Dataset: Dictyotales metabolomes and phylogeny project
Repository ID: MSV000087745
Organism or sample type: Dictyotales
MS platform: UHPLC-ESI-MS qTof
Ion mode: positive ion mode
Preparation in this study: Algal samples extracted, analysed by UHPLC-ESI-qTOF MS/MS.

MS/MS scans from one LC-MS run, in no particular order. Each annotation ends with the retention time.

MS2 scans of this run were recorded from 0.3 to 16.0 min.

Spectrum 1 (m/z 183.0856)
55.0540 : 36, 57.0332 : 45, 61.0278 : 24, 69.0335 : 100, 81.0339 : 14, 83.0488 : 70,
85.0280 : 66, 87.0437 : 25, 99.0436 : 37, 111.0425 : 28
Fragment formulas: 99.0436 C5H7O2+, 85.0280 C4H5O2+, 83.0488 C5H7O+, 69.0335 C4H5O+, 57.0332 C3H5O+, 55.0540 C4H7+. Ion C6H15O6+, likely [M+H]+ of C6H14O6; structure open. Eluted at 49 s.
Possible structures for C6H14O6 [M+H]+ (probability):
Mannitol, OCC(O)C(O)C(O)C(O)CO (0.23)
3-[(1S)-1,2-dihydroxyethoxy]butane-1,2,4-triol, OCC(O)OC(CO)C(O)CO (0.04)
something else (0.73)

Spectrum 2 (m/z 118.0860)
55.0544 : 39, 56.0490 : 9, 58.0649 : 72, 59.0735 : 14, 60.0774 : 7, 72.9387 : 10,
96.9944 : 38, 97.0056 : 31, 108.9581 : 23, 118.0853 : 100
Fragment formulas: 58.0649 C3H8N+, 56.0490 C3H6N+, 55.0544 C4H7+. Composition C5H12NO2+; not identified further. Eluted at 161 s.

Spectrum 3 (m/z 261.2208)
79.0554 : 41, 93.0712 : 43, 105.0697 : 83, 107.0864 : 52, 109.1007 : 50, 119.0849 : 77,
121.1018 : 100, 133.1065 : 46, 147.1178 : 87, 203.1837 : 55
Assigned ions: 147.1178 C11H15+, 121.1018 C9H13+. Composition C18H29O+; not identified further. Eluted at 642 s.

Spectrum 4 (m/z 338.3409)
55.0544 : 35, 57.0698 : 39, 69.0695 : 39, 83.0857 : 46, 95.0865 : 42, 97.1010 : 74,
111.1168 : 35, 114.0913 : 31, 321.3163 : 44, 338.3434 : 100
Fragment formulas: 321.3163 C22H41O+, 97.1010 C7H13+, 83.0857 C6H11+. Composition C22H44NO+; not identified further. Class: Fatty Acyls. Eluted at 661 s.

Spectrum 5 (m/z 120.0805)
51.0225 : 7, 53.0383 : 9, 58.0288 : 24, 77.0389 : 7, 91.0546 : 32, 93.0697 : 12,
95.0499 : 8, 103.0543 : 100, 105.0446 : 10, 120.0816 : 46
Assigned ions: 103.0543 C8H7+, 93.0697 C7H9+, 91.0546 C7H7+, 77.0389 C6H5+, 53.0383 C4H5+, 51.0225 C4H3+. Composition C8H10N+; not identified further. Eluted at 58 s.

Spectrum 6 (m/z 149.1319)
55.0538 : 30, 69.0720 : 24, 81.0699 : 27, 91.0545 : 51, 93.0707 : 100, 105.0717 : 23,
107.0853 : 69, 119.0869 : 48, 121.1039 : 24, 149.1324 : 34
Assigned ions: 107.0853 C8H11+, 93.0707 C7H9+, 91.0545 C7H7+, 81.0699 C6H9+, 55.0538 C4H7+. Composition C11H17+; not identified further. Eluted at 618 s.

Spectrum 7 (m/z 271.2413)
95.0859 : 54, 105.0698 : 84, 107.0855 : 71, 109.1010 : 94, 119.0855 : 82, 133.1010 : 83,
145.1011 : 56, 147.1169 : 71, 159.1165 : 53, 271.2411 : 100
Fragment formulas: 147.1169 C11H15+, 133.1010 C10H13+, 119.0855 C9H11+, 109.1010 C8H13+, 107.0855 C8H11+, 105.0698 C8H9+. Composition C20H31+; not identified further. Eluted at 616 s.

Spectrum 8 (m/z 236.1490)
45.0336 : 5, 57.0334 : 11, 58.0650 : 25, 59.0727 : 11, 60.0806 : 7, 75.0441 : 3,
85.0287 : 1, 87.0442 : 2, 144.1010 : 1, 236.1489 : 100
Fragments: 60.0806 C3H10N+, 58.0650 C3H8N+, 57.0334 C3H5O+, 45.0336 C2H5O+. Composition C10H22NO5+; not identified further. Eluted at 45 s.

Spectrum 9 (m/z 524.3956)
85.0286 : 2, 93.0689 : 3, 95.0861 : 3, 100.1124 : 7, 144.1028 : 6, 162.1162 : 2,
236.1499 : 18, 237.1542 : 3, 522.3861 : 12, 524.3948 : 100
Peaks explained: 236.1499 C10H22NO5+, 100.1124 C6H14N+. Lipid: LDGTS 20:3 (C30H53NO6, [M+H]+). Eluted at 552 s.

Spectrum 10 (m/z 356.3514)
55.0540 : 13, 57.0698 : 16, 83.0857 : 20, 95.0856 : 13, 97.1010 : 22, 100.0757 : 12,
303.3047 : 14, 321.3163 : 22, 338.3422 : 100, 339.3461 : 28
Assigned ions: 338.3422 C22H44NO+, 321.3163 C22H41O+, 303.3047 C22H39+, 97.1010 C7H13+, 83.0857 C6H11+, 57.0698 C4H9+. Ion C22H46NO2+, likely [M+H]+ of C22H45NO2; structure open. Eluted at 629 s.

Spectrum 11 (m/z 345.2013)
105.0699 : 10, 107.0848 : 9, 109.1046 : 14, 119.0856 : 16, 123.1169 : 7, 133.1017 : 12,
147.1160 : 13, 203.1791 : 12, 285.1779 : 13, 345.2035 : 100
Peaks explained: 203.1791 C15H23+, 147.1160 C11H15+, 133.1017 C10H13+, 119.0856 C9H11+, 107.0848 C8H11+, 105.0699 C8H9+. Ion C19H30NaO4+, likely [M+Na]+ of C19H30O4; structure open. Eluted at 612 s.

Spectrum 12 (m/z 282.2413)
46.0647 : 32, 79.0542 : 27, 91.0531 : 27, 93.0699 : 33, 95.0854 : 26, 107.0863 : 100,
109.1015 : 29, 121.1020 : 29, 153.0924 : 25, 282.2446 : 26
Peaks explained: 109.1015 C8H13+, 107.0863 C8H11+, 93.0699 C7H9+, 46.0647 C2H8N+. Composition C17H32NO2+; not identified further. Eluted at 421 s.

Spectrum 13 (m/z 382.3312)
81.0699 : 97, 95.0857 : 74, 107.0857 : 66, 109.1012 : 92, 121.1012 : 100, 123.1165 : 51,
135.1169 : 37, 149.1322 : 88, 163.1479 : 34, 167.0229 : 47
Tentative composition C23H44NO3+. Eluted at 627 s.

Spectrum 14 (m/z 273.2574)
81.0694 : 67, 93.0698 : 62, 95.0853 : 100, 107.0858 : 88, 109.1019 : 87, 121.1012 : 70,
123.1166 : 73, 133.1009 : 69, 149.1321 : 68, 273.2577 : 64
Peaks explained: 107.0858 C8H11+, 95.0853 C7H11+. Composition C20H33+; not identified further. Eluted at 654 s.

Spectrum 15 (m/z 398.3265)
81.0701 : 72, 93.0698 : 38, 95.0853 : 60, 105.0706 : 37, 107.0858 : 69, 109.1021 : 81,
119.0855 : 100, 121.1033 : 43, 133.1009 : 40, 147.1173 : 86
Fragments: 147.1173 C11H15+, 119.0855 C9H11+. Formula C23H40O4 ([M+NH4]+), rings plus double bonds: 4. No structure assigned. Eluted at 561 s.

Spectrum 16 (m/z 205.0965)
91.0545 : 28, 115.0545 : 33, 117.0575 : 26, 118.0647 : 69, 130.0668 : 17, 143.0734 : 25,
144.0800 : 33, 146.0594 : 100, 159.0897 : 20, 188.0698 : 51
Assigned ions: 146.0594 C9H8NO+, 118.0647 C8H8N+. Level 3: C11H12N2O2 | [M+H]+ | Tryptophan or isomer | NC(Cc1c[nH]c2ccccc12)C(=O)O. Eluted at 75 s.

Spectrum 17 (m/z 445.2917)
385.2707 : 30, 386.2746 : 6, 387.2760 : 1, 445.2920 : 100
Ion C25H42NaO5+, likely [M+Na]+ of C25H42O5; structure open. Eluted at 594 s.

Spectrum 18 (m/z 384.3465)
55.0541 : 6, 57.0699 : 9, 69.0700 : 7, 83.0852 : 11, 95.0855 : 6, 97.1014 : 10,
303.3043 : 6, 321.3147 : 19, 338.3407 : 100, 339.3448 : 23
Main product ions: 338.3407 C22H44NO+, 321.3147 C22H41O+. Ion C23H46NO3+, likely [M+H]+ of C23H45NO3; structure open. Class: Fatty Acyls. Eluted at 660 s.

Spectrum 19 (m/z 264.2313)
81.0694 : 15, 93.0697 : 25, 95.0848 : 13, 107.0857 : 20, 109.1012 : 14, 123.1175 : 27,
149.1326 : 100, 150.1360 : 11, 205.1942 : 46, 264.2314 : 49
Fragments: 205.1942 C15H25+, 149.1326 C11H17+, 123.1175 C9H15+, 93.0697 C7H9+. Composition C17H30NO+; not identified further. Class: Prenol lipids. Eluted at 563 s.

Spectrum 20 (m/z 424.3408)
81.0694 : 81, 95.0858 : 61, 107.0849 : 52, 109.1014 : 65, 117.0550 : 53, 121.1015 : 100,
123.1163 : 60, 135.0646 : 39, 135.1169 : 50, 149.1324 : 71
Peaks explained: 149.1324 C11H17+, 123.1163 C9H15+, 121.1015 C9H13+, 109.1014 C8H13+, 95.0858 C7H11+, 81.0694 C6H9+. Ion C25H46NO4+, likely [M+NH4]+ of C25H42O4; structure open. Class: Prenol lipids. Eluted at 653 s.

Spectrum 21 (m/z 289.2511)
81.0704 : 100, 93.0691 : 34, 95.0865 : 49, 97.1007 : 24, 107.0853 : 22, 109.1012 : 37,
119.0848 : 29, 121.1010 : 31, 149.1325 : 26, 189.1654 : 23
Fragments: 109.1012 C8H13+, 95.0865 C7H11+, 93.0691 C7H9+, 81.0704 C6H9+. Tentative composition C20H33O+. Eluted at 562 s.

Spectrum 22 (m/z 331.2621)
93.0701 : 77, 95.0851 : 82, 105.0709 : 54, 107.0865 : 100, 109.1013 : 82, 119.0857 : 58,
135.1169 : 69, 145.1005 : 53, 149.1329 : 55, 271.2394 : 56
Fragment formulas: 135.1169 C10H15+, 119.0857 C9H11+, 109.1013 C8H13+, 107.0865 C8H11+, 95.0851 C7H11+, 93.0701 C7H9+. Composition C22H35O2+; not identified further. Eluted at 597 s.

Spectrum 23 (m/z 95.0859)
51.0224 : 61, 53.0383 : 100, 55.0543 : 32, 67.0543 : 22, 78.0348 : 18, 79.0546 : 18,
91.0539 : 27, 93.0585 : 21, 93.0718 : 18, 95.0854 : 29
Peaks explained: 79.0546 C6H7+, 67.0543 C5H7+, 55.0543 C4H7+, 53.0383 C4H5+, 51.0224 C4H3+. Composition C7H11+; not identified further. Eluted at 609 s.

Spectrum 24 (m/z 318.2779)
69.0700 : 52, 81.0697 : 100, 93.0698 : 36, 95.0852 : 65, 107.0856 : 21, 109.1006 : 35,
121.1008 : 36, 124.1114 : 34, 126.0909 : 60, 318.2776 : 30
Main product ions: 126.0909 C7H12NO+, 95.0852 C7H11+, 81.0697 C6H9+, 69.0700 C5H9+. Composition C21H36NO+; not identified further. Eluted at 627 s.

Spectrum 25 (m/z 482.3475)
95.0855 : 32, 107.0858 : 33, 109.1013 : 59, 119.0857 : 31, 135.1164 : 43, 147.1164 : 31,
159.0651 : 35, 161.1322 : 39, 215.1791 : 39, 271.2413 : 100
Assigned ions: 271.2413 C20H31+, 109.1013 C8H13+. Ion C27H48NO6+, likely [M+NH4]+ of C27H44O6; structure open. Class: Prenol lipids. Eluted at 618 s.

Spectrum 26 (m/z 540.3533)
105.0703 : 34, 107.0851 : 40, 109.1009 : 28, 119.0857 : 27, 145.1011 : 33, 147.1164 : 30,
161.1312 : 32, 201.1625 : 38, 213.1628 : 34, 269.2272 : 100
Fragment formulas: 269.2272 C20H29+, 213.1628 C16H21+, 107.0851 C8H11+, 105.0703 C8H9+. Ion C29H50NO8+, likely [M+NH4]+ of C29H46O8; structure open. Class: Prenol lipids. Eluted at 601 s.

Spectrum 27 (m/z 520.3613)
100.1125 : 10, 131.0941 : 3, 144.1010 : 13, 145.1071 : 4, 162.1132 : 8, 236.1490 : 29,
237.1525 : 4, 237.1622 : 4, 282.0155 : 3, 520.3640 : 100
Peaks explained: 236.1490 C10H22NO5+, 144.1010 C7H14NO2+. lyso-DGTS or lyso-DGTA betaine lipid; LDGTS 20:5; C30H49NO6; [M+H]+. Double-bond position and branching are not determined. Eluted at 532 s.

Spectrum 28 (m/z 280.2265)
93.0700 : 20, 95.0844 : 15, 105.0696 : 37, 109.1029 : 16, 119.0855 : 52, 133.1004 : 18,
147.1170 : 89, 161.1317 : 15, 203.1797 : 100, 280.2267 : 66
Fragments: 203.1797 C15H23+, 147.1170 C11H15+. Composition C17H30NO2+; not identified further. Eluted at 450 s.

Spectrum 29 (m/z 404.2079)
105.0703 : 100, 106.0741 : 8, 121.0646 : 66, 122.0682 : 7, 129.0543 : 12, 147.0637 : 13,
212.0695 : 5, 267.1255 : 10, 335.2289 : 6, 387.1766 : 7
Ion C22H30NO6+, likely [M+NH4]+ of C22H26O6; structure open. Eluted at 522 s.
Possible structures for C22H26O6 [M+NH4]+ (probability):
Cc1ccc(C2OC3COC(c4ccc(C)cc4)OC3C(C(O)CO)O2)cc1 (0.47)
Cc1ccc(C2OCC(C(O)C(O)C3COC(c4ccc(C)cc4)O3)O2)cc1 (0.09)
Cc1ccccc1C1OC2COC(c3ccccc3C)OC2C(C(O)CO)O1 (0.04)
Cc1ccc(C2OCC(C3OC(c4ccc(C)cc4)OC3C(O)CO)O2)cc1 (0.03)
something else (0.37)

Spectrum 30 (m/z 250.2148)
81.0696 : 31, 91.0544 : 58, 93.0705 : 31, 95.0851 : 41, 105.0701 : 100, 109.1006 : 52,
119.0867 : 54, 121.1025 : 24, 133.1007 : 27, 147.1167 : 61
Composition C16H28NO+; not identified further. Eluted at 463 s.

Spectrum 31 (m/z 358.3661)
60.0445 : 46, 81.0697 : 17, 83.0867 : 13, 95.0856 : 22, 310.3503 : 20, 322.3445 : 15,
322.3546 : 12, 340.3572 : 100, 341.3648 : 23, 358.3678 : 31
Main product ions: 340.3572 C22H46NO+, 60.0445 C2H6NO+. Ion C22H48NO2+, likely [M+H]+ of C22H47NO2; structure open. Eluted at 571 s.

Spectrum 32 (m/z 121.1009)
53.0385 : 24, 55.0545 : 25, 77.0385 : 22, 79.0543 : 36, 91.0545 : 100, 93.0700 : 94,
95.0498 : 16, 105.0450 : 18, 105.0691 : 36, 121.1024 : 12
Composition C9H13+; not identified further. Class: Benzene and substituted derivatives. Eluted at 583 s.
